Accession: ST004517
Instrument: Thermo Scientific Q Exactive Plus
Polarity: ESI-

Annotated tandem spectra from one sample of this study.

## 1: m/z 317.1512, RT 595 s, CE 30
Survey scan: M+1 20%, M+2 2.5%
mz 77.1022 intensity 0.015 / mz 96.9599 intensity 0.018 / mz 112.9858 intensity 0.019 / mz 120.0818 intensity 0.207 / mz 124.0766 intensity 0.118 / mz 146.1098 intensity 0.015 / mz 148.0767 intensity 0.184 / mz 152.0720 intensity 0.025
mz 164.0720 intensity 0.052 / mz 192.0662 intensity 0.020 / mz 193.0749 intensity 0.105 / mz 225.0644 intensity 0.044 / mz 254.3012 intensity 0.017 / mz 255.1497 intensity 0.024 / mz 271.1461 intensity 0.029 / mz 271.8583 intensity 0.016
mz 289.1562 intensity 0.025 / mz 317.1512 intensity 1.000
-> Tentative composition C17H21N2O4-.
Fragment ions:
- m/z 317.1512 C17H21N2O4- precursor
- m/z 289.1562 C16H21N2O3- loss of CO
- m/z 255.1497 C16H19N2O- loss of CH2O3
- m/z 193.0749 C10H11NO3-•
- m/z 192.0662 C10H10NO3-
- m/z 164.0720 C9H10NO2-
- m/z 152.0720 C8H10NO2-
- m/z 148.0767 C9H10NO-
- m/z 124.0766 C7H10NO-
- m/z 120.0818 C8H10N-

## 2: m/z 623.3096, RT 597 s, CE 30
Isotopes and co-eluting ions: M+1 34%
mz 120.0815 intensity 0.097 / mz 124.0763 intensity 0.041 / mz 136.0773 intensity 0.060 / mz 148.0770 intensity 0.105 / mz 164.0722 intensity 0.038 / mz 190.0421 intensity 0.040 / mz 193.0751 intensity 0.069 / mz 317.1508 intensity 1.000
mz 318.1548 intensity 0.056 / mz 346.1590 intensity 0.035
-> No annotation.

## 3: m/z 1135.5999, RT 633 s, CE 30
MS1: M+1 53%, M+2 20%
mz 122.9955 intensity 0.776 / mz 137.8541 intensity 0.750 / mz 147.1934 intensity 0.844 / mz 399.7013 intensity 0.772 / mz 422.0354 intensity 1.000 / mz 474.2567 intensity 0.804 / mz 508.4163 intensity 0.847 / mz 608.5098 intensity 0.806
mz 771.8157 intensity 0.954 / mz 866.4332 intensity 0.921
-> No confident match or formula.
